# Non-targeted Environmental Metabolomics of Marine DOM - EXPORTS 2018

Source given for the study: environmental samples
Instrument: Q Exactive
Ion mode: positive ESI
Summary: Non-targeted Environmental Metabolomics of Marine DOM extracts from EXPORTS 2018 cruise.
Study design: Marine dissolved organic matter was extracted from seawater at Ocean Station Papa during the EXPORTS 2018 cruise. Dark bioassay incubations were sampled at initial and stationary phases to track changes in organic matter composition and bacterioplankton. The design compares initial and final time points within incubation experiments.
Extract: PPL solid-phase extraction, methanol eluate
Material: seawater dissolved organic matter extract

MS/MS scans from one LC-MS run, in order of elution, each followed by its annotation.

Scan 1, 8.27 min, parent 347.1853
strong (>30%): 329.1745 [C20H25O4+ (H2O lost)] 347.1838 [C20H27O5+ (precursor)]
medium (5-30%): 97.0650 [C6H9O+] 119.0859 [C9H11+] 123.0804 133.0648 [C9H9O+] 153.0912 [C9H13O2+] 157.1016 [C12H13+] 159.1169 [C12H15+] 171.1170 [C13H15+] 217.1223 [C14H17O2+] 227.1434 [C16H19O+] 269.1547 [C18H21O2+ (C2H6O3 lost)] 283.1693 [C19H23O2+ (CH2O2 + H2O lost)] 285.1484 [C18H21O3+ (C2H6O2 lost)] 287.1642 [C18H23O3+ (C2H4O2 lost)] 301.1799 [C19H25O3+ (CH2O2 lost)] 311.1645 [C20H23O3+ (2 H2O lost)]
Assignment: Ion formula C20H27O5+; adduct and structure open. (p = 1.00)

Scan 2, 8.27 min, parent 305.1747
strong (>30%): 259.1696 [C17H23O2+ (CH2O2 lost)] 287.1641 [C18H23O3+ (H2O lost)] 305.1718 [C18H25O4+ (precursor)]
medium (5-30%): 123.0806 133.1010 [C10H13+] 145.1012 [C11H13+] 157.1015 [C12H13+] 159.1171 [C12H15+] 185.1326 [C14H17+] 187.1116 [C13H15O+] 199.1109 199.1486 203.1068 [C13H15O2+] 227.1425 [C16H19O+ (C2H6O3 lost)] 241.1584 [C17H21O+ (CH2O2 + H2O lost)] 245.1529 [C16H21O2+ (C2H4O2 lost)] 269.1537 [C18H21O2+ (2 H2O lost)] 287.1283
Assignment: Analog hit: parthenolide | C=C1C(=O)OC2C1CCC(C)=CCCC1(C)OC21 | [M+H]+ | delta +56.0262 | +C3H4O. Ion C18H25O4+, neutral C18H24O4. The scaffold is a hypothesis.

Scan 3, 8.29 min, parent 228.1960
strong (>30%): 81.0701 [C6H9+] 83.0857 [C6H11+] 95.0856 [C7H11+] 109.1013 [C8H13+] 175.1482 [C13H19+ (2 H2O + NH3 lost)]
medium (5-30%): 93.0699 [C7H9+] 97.0648 [C6H9O+] 97.1012 [C7H13+] 107.0856 [C8H11+] 111.0805 [C7H11O+] 119.0856 [C9H11+] 123.1169 [C9H15+] 133.1012 [C10H13+ (C3H13NO2 lost)] 137.0961 147.1168 [C11H15+ (C2H11NO2 lost)] 151.1482 [C11H19+ (C2H7NO2 lost)] 193.1587 [C13H21O+ (H2O + NH3 lost)] 228.1961 [C13H26NO2+ (precursor)]
Assignment: Ion formula C13H26NO2+; adduct and structure open. (p = 1.00)

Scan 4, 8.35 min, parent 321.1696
strong (>30%): 303.1590 [C18H23O4+ (H2O lost)] 321.1684 [C18H25O5+ (precursor)]
medium (5-30%): 81.0700 [C6H9+] 95.0854 [C7H11+] 119.0857 [C9H11+] 123.0806 133.1012 [C10H13+] 145.1012 [C11H13+] 159.1169 [C12H15+] 173.1325 [C13H17+] 175.1118 [C12H15O+] 187.1118 [C13H15O+] 201.1279 [C14H17O+] 243.1384 [C16H19O2+ (C2H6O3 lost)] 257.1539 [C17H21O2+ (CH2O2 + H2O lost)] 261.1482 [C16H21O3+ (C2H4O2 lost)] 275.1642 [C17H23O3+ (CH2O2 lost)] 303.1955
Assignment: Likely formula C18H24O5 ([M+H]+, ion C18H25O5+). (p = 0.88)

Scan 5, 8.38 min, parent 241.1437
strong (>30%): 107.0856 [C8H11+] 121.1013 [C9H13+] 125.0963 [C8H13O+] 135.1169 [C10H15+] 163.1119 [C11H15O+ (C2H6O3 lost)] 181.1225 [C11H17O2+ (C2H4O2 lost)] 205.1225 [C13H17O2+ (2 H2O lost)] 223.1331 [C13H19O3+ (H2O lost)] 241.1429 [C13H21O4+ (precursor)]
medium (5-30%): 95.0856 [C7H11+] 109.1013 [C8H13+] 119.0856 [C9H11+] 123.0806 145.1013 [C11H13+ (C2H8O4 lost)] 153.1276 [C10H17O+ (C3H4O3 lost)] 159.1172 [C12H15+ (CH6O4 lost)] 165.0911 [C10H13O2+ (C3H8O2 lost)] 177.1274 [C12H17O+ (CH2O2 + H2O lost)]
Assignment: Likely formula C13H20O4 ([M+H]+, ion C13H21O4+). (p = 0.96)

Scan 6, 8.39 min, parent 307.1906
strong (>30%): 289.1799 [C18H25O3+ (H2O lost)] 307.1889 [C18H27O4+ (precursor)]
medium (5-30%): 95.0856 [C7H11+] 109.1013 [C8H13+] 119.0858 [C9H11+] 123.0805 145.1008 [C11H13+] 159.1171 [C12H15+] 173.1334 187.1122 [C13H15O+] 229.1228 [C15H17O2+ (C3H10O2 lost)] 243.1751 [C17H23O+ (CH2O2 + H2O lost)] 245.1899 [C17H25O+ (CH2O3 lost)] 249.1093 261.1483 [C16H21O3+ (C2H6O lost)] 261.1851 [C17H25O2+ (CH2O2 lost)] 271.1695 [C18H23O2+ (2 H2O lost)] 289.1436
Assignment: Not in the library, but it fragments like parthenolide (C=C1C(=O)OC2C1CCC(C)=CCCC1(C)OC21) offset by +58.0419 = +C3H6O. Ion C18H27O4+, neutral C18H26O4. The scaffold is a hypothesis.

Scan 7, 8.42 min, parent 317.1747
strong (>30%): 299.1642 [C19H23O3+ (H2O lost)] 317.1739 [C19H25O4+ (precursor)]
medium (5-30%): 97.0650 [C6H9O+] 101.0598 [C5H9O2+] 159.1173 [C12H15+] 161.0962 [C11H13O+] 171.1173 [C13H15+] 183.1161 [C14H15+] 197.1320 [C15H17+] 211.1484 [C16H19+] 225.1635 [C17H21+ (C2H4O4 lost)] 238.0126 253.1585 [C18H21O+ (CH2O2 + H2O lost)] 257.1543 [C17H21O2+ (C2H4O2 lost)] 271.1692 [C18H23O2+ (CH2O2 lost)] 281.1532 [C19H21O2+ (2 H2O lost)] 294.0749 299.2000
Assignment: Ion formula C19H25O4+; adduct and structure open. (p = 1.00)

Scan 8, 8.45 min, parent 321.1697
strong (>30%): 257.1539 [C17H21O2+ (CH2O2 + H2O lost)] 275.1645 [C17H23O3+ (CH2O2 lost)] 303.1591 [C18H23O4+ (H2O lost)] 321.1689 [C18H25O5+ (precursor)]
medium (5-30%): 95.0856 [C7H11+] 107.0857 [C8H11+] 119.0858 [C9H11+] 121.1014 [C9H13+] 123.0806 133.1009 [C10H13+] 135.0807 [C9H11O+] 159.1168 [C12H15+] 173.1322 [C13H17+] 201.1271 [C14H17O+] 243.1384 [C16H19O2+ (C2H6O3 lost)] 285.1491 [C18H21O3+ (2 H2O lost)] 303.1965 304.1635
Assignment: Likely formula C18H24O5 ([M+H]+, ion C18H25O5+). (p = 0.88)

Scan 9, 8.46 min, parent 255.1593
strong (>30%): 195.1380 [C12H19O2+ (C2H4O2 lost)]
medium (5-30%): 109.1013 [C8H13+] 137.0962 [C9H13O+] 139.0754 [C8H11O2+] 149.1326 [C11H17+] 151.1483 [C11H19+] 167.1432 [C11H19O+ (C3H4O3 lost)] 255.1598 [C14H23O4+ (precursor)]
weak (<5%): 95.0856 [C7H11+] 107.0856 111.0805 125.0961 [C8H13O+] 135.0805 151.1120 153.0912 175.1484 191.1431 [C13H19O+ (CH2O2 + H2O lost)] 193.1588
Assignment: Ion formula C14H23O4+; adduct and structure open. (p = 0.99)

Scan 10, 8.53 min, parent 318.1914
strong (>30%): 95.0856 [C7H11+] 97.0649 [C6H9O+] 99.0441 [C5H7O2+] 101.0598 [C5H9O2+] 109.0650 [C7H9O+] 109.1013 [C8H13+] 111.0807 [C7H11O+] 113.0598 [C6H9O2+] 115.0754 [C6H11O2+] 123.0804 137.0962 [C9H13O+] 169.0859 [C9H13O3+]
medium (5-30%): 81.0702 [C6H9+] 95.0492 [C6H7O+] 107.0854 [C8H11+] 111.0440 [C6H7O2+] 155.1066 [C9H15O2+] 277.1406
Assignment: Likely formula C15H24O6 ([M+NH4]+, ion C15H28NO6+). (p = 0.90)

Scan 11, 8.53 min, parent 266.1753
strong (>30%): 181.0649 234.1491 [C14H20NO2+ (CH4O lost)] 266.1747 [C15H24NO3+ (precursor)]
medium (5-30%): 97.0649 [C6H9O+] 99.0802 [C6H11O+] 101.0596 [C5H9O2+] 121.1006 [C9H13+] 123.0807 136.0763 [C8H10NO+] 176.1065 [C11H14NO+ (C4H10O2 lost)] 177.1149 182.0681 192.1381 [C12H18NO+ (C3H6O2 lost)] 203.1427 [C14H19O+ (CH5NO2 lost)] 231.1379 [C15H19O2+ (H2O + NH3 lost)] 249.1485 [C15H21O3+ (NH3 lost)]
weak (<5%): 149.0959 [C10H13O+] 249.1955
Assignment: Ion formula C15H24NO3+; adduct and structure open. (p = 1.00)

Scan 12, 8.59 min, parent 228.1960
strong (>30%): 95.0856 [C7H11+] 228.1961 [C13H26NO2+ (precursor)]
medium (5-30%): 81.0701 [C6H9+] 83.0858 [C6H11+] 91.0542 [C7H7+] 93.0700 [C7H9+] 100.1122 [C6H14N+] 105.0698 [C8H9+] 109.1013 [C8H13+] 119.0858 [C9H11+] 133.1012 [C10H13+ (C3H13NO2 lost)] 135.1171 [C10H15+ (C3H11NO2 lost)] 144.1748 [C9H22N+ (C4H4O2 lost)] 161.1324 [C12H17+ (CH9NO2 lost)] 175.1479 [C13H19+ (2 H2O + NH3 lost)] 179.1428 [C12H19O+ (CH7NO lost)] 196.1700 [C12H22NO+ (CH4O lost)] 211.1693 [C13H23O2+ (NH3 lost)]
Assignment: Likely formula C13H25NO2 ([M+H]+, ion C13H26NO2+). (p = 0.87)

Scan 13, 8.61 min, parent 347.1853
strong (>30%): 347.1839 [C20H27O5+ (precursor)]
medium (5-30%): 97.0652 [C6H9O+] 121.1013 [C9H13+] 123.0807 159.1170 [C12H15+] 161.1327 [C12H17+] 171.1166 [C13H15+] 201.1273 [C14H17O+] 205.1222 [C13H17O2+] 221.1539 [C14H21O2+] 229.1226 [C15H17O2+] 241.1588 [C17H21O+] 247.1325 [C15H19O3+] 283.1695 [C19H23O2+ (CH2O2 + H2O lost)] 287.1640 [C18H23O3+ (C2H4O2 lost)] 301.1800 [C19H25O3+ (CH2O2 lost)] 311.1640 [C20H23O3+ (2 H2O lost)] 329.1746 [C20H25O4+ (H2O lost)]
Assignment: Ion formula C20H27O5+; adduct and structure open. (p = 1.00)

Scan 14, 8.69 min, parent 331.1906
strong (>30%): 313.1801 [C20H25O3+ (H2O lost)] 331.1895 [C20H27O4+ (precursor)]
medium (5-30%): 81.0701 [C6H9+] 95.0856 [C7H11+] 97.0650 [C6H9O+] 107.0857 [C8H11+] 109.0649 [C7H9O+] 119.0856 [C9H11+] 123.0806 145.1013 [C11H13+] 171.1171 [C13H15+] 239.1435 [C17H19O+ (C3H8O3 lost)] 267.1736 275.1275 [C16H19O4+ (C4H8 lost)] 285.1493 [C18H21O3+ (C2H6O lost)] 285.1850 [C19H25O2+ (CH2O2 lost)] 295.1693 [C20H23O2+ (2 H2O lost)] 313.1434
Assignment: Ion formula C20H27O4+; adduct and structure open. (p = 0.99)

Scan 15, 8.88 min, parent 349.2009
strong (>30%): 193.0860 [C11H13O3+] 219.1019 [C13H15O3+] 221.1173 [C13H17O3+] 257.1538 [C17H21O2+ (C3H8O3 lost)] 275.1642 [C17H23O3+ (C3H6O2 lost)] 285.1845 [C19H25O2+ (CH2O2 + H2O lost)] 313.1794 [C20H25O3+ (2 H2O lost)] 331.1907 [C20H27O4+ (H2O lost)] 349.2009 [C20H29O5+ (precursor)]
medium (5-30%): 173.0962 [C12H13O+] 203.1069 [C13H15O2+] 211.1485 [C16H19+] 229.1230 [C15H17O2+] 247.0966 [C14H15O4+] 261.1495 [C16H21O3+ (C4H8O2 lost)] 265.1077 [C14H17O5+ (C6H12 lost)] 269.1898 [C19H25O+ (CH4O4 lost)] 303.1955 [C19H27O3+ (CH2O2 lost)]
Assignment: Ion formula C20H29O5+; adduct and structure open. (p = 1.00)

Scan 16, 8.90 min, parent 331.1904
strong (>30%): 313.1797 [C20H25O3+ (H2O lost)] 331.1893 [C20H27O4+ (precursor)]
medium (5-30%): 95.0855 [C7H11+] 107.0856 [C8H11+] 121.1010 [C9H13+] 123.0803 125.0961 [C8H13O+] 145.1015 [C11H13+] 157.1014 [C12H13+] 159.1170 [C12H15+] 183.1167 [C14H15+] 189.1119 [C9H17O4+] 197.1327 [C15H17+] 253.1587 [C18H21O+ (C2H6O3 lost)] 267.1748 [C19H23O+ (CH2O2 + H2O lost)] 271.1709 285.1850 [C19H25O2+ (CH2O2 lost)] 295.1694 [C20H23O2+ (2 H2O lost)]
Assignment: Ion formula C20H27O4+; adduct and structure open. (p = 0.99)

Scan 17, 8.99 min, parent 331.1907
strong (>30%): 313.1796 [C20H25O3+ (H2O lost)] 331.1898 [C20H27O4+ (precursor)]
medium (5-30%): 95.0857 [C7H11+] 107.0857 [C8H11+] 109.1013 [C8H13+] 111.1168 [C8H15+] 121.1014 [C9H13+] 123.0806 159.0807 [C11H11O+] 173.0958 [C12H13O+] 185.0960 [C13H13O+] 211.1117 [C15H15O+] 225.1639 [C17H21+] 267.1749 [C19H23O+ (CH2O2 + H2O lost)] 269.1899 [C19H25O+ (CH2O3 lost)] 271.1690 [C18H23O2+ (C2H4O2 lost)] 285.1849 [C19H25O2+ (CH2O2 lost)] 295.1693 [C20H23O2+ (2 H2O lost)]
Assignment: Ion formula C20H27O4+; adduct and structure open. (p = 1.00)

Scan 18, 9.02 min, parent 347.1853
strong (>30%): 347.1841 [C20H27O5+ (precursor)]
medium (5-30%): 97.0648 [C6H9O+] 107.0855 [C8H11+] 119.0857 [C9H11+] 121.1013 [C9H13+] 123.0805 133.1014 [C10H13+] 145.1018 [C11H13+] 159.1172 [C12H15+] 171.1172 [C13H15+] 269.1539 [C18H21O2+ (C2H6O3 lost)] 283.1692 [C19H23O2+ (CH2O2 + H2O lost)] 287.1638 [C18H23O3+ (C2H4O2 lost)] 301.1800 [C19H25O3+ (CH2O2 lost)] 311.1644 [C20H23O3+ (2 H2O lost)] 315.1587 [C19H23O4+ (CH4O lost)] 329.1749 [C20H25O4+ (H2O lost)] 329.2110
Assignment: Ion formula C20H27O5+; adduct and structure open. (p = 0.99)

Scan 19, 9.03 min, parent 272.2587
strong (>30%): 254.2480 [C16H32NO+ (H2O lost)]
medium (5-30%): 86.0602 [C4H8NO+] 100.0757 [C5H10NO+] 272.2592 [C16H34NO2+ (precursor)]
weak (<5%): 111.0440 118.0866 167.1069 191.1066 195.1381 255.1227 255.1600
Assignment: Likely formula C16H33NO2 ([M+H]+, ion C16H34NO2+). (p = 0.80).
Possible structures for C16H33NO2 [M+H]+ (probability): CCCCCCCCCCCCN1CCOC(O)C1 (in silico), p=0.11; other, p=0.89

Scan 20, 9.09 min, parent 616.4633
strong (>30%): 117.0911 [C6H13O2+] 175.1329 [C9H19O3+]
medium (5-30%): 115.0754 [C6H11O2+] 200.2375 [C13H30N+] 233.1745 [C12H25O4+] 280.1878
weak (<5%): 75.0442 97.0646 99.0806 [C6H11O+] 101.0962 109.0650 123.0419 135.1011 140.0669 159.7972 291.2176 309.1100 447.3462
Assignment: PPG (10), CC(O)COC(C)COC(C)COC(C)COC(C)COC(C)COC(C)COC(C)COC(C)COC(C)CO or a close isomer (C30H62O11, [M+NH4]+). (p = 0.93).
Possible structures for C30H62O11 [M+NH4]+ (probability): PPG (10), CC(O)COC(C)COC(C)COC(C)COC(C)COC(C)COC(C)COC(C)COC(C)COC(C)CO, p=0.47; CC(O)COC(C)COC(C)COC(C)COC(C)COCC(C)OCC(C)OCC(C)OCC(C)OCC(C)O, p=0.10; other, p=0.43

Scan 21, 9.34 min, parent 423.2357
strong (>30%): 423.2372 [C21H36NaO7+ (precursor)]
medium (5-30%): 109.1010 [C8H13+] 123.0415 [C5H8NaO2+] 195.0992 [C9H16NaO3+] 251.1257 [C12H20NaO4+]
weak (<5%): 97.0651 [C6H9O+] 119.0857 [C9H11+] 123.0807 137.0584 [C6H10NaO2+] 137.0965 [C9H13O+] 173.1178 [C9H17O3+] 179.0683 [C8H12NaO3+] 193.0846 [C9H14NaO3+] 209.0791 [C9H14NaO4+] 229.1446 [C12H21O4+] 235.0949 [C11H16NaO4+] 237.1108 [C11H18NaO4+] 406.2831
Assignment: Likely formula C21H36O7 ([M+Na]+, ion C21H36NaO7+). (p = 0.96)

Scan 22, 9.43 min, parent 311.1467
strong (>30%): 109.1014 [C8H13+] 123.0417 [C5H8NaO2+] 123.0803 181.0838 [C8H14NaO3+] 211.1117 237.1096 [C11H18NaO4+ (C3H6O2 lost)] 251.1439 293.1537
medium (5-30%): 95.0856 [C7H11+] 97.0648 [C6H9O+] 99.0442 [C5H7O2+] 107.0854 [C8H11+] 119.0855 [C9H11+] 121.1013 [C9H13+] 137.0573 [C6H10NaO2+] 179.0684 [C8H12NaO3+] 193.0847 267.1746
Assignment: Likely formula C14H24O6 ([M+Na]+, ion C14H24NaO6+). (p = 0.90)

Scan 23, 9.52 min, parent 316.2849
strong (>30%): 81.0701 [C6H9+] 83.0857 [C6H11+] 95.0856 [C7H11+] 97.1013 [C7H13+] 109.1013 [C8H13+] 111.1169 [C8H15+] 123.1168 [C9H15+] 133.1012 [C10H13+] 155.1432 [C10H19O+] 245.2265 [C18H29+ (H9NO3 lost)] 263.2370 [C18H31O+ (2 H2O + NH3 lost)] 298.2743 [C18H36NO2+ (H2O lost)] 299.2581 [C18H35O3+ (NH3 lost)]
medium (5-30%): 107.0856 [C8H11+] 121.1012 [C9H13+] 141.1274 [C9H17O+] 147.1168 [C11H15+] 161.1326 [C12H17+]
Assignment: Ion formula C18H38NO3+; adduct and structure open. (p = 1.00)

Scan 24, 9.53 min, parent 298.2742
strong (>30%): 81.0701 [C6H9+] 83.0858 [C6H11+] 95.0856 [C7H11+] 97.1013 [C7H13+] 107.0857 [C8H11+] 109.1013 [C8H13+] 111.1167 [C8H15+] 123.1170 [C9H15+] 133.1012 [C10H13+] 147.1169 [C11H15+] 155.1436 [C10H19O+] 163.0756 245.2272 [C18H29+ (2 H2O + NH3 lost)] 263.2375 [C18H31O+ (H2O + NH3 lost)] 281.2477 [C18H33O2+ (NH3 lost)] 298.2755 [C18H36NO2+ (precursor)]
medium (5-30%): 121.1012 [C9H13+] 141.1273 [C9H17O+]
Assignment: Ion formula C18H36NO2+; adduct and structure open. (p = 1.00)

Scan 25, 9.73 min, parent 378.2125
strong (>30%): 85.0649 [C5H9O+] 95.0855 [C7H11+] 97.0648 [C6H9O+] 99.0441 [C5H7O2+] 101.0597 [C5H9O2+] 111.0805 [C7H11O+] 113.0597 [C6H9O2+] 115.0754 [C6H11O2+] 123.0805 141.0910 [C8H13O2+] 361.2019
medium (5-30%): 83.0494 [C5H7O+] 93.0702 [C7H9+] 95.0493 [C6H7O+] 121.1015 [C9H13+] 125.0598 [C7H9O2+] 137.0964 [C9H13O+] 343.1898
Assignment: Ion formula C17H32NO8+; adduct and structure open. (p = 0.95).
Possible structures for C17H28O8 [M+NH4]+ (probability): C(OCC(COCC1CO1)(COCC1CO1)COCC1CO1)C1CO1, p=0.25; other, p=0.75

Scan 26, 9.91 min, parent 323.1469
strong (>30%): 323.1458 [C15H24NaO6+ (precursor)]
medium (5-30%): 95.0857 [C7H11+] 107.0854 [C8H11+] 109.1016 [C8H13+] 121.1014 [C9H13+] 123.0417 [C5H8NaO2+] 123.0805 137.0572 [C6H10NaO2+] 177.0889 [C9H14NaO2+] 193.0840 [C9H14NaO3+] 209.0789 [C9H14NaO4+] 235.1308 [C12H20NaO3+ (C3H4O3 lost)] 265.1051 [C12H18NaO5+ (C3H6O lost)]
weak (<5%): 109.0644 [C7H9O+] 137.0956 [C9H13O+] 207.1349 [C11H20NaO2+] 249.1816 305.2087
Assignment: Likely formula C15H24O6 ([M+Na]+, ion C15H24NaO6+). (p = 0.98)

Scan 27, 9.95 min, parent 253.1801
strong (>30%): 141.0547 [C7H9O3+] 197.1173 [C11H17O3+ (C4H8 lost)]
medium (5-30%): 95.0856 [C7H11+] 97.0287 [C5H5O2+] 107.0857 [C8H11+] 109.1013 [C8H13+] 119.0853 [C9H11+] 121.1013 [C9H13+] 123.0420 123.0805 133.1012 [C10H13+] 137.0577 151.1114 [C10H15O+] 179.0684 179.1069 [C11H15O2+ (C4H10O lost)] 195.0998 253.1800 [C15H25O3+ (precursor)]
weak (<5%): 113.0600 [C6H9O2+]
Assignment: Likely formula C15H24O3 ([M+H]+, ion C15H25O3+). (p = 0.93)

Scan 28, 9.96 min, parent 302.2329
strong (>30%): 85.0650 [C5H9O+] 113.0598 [C6H9O2+] 131.0704 [C6H11O3+]
medium (5-30%): 81.0701 [C6H9+] 95.0492 [C6H7O+] 95.0856 [C7H11+] 111.0805 [C7H11O+] 137.1326 [C10H17+] 155.1431 [C10H19O+] 167.1067 169.0861 179.1430 211.1330 225.1486 [C13H21O3+ (C3H11NO lost)] 253.1437 267.1609 267.1971 285.2079
Assignment: Likely formula C16H28O4 ([M+NH4]+, ion C16H32NO4+). (p = 0.96)

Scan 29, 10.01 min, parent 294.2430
strong (>30%): 89.0599 99.0805 [C6H11O+] 151.0967 151.1119 [C10H15O+] 161.1328 [C12H17+] 179.1432 [C12H19O+] 196.1698 [C12H22NO+ (C6H10O lost)]
medium (5-30%): 81.0701 [C6H9+] 85.1014 [C6H13+] 95.0857 [C7H11+] 119.0858 [C9H11+] 133.0860 145.1013 [C11H13+] 163.1119 [C11H15O+] 241.1952 [C18H25+ (2 H2O + NH3 lost)] 259.2060 [C18H27O+ (H2O + NH3 lost)] 277.2161 [C18H29O2+ (NH3 lost)] 277.2388
Assignment: Ion formula C18H32NO2+; adduct and structure open. (p = 0.91)
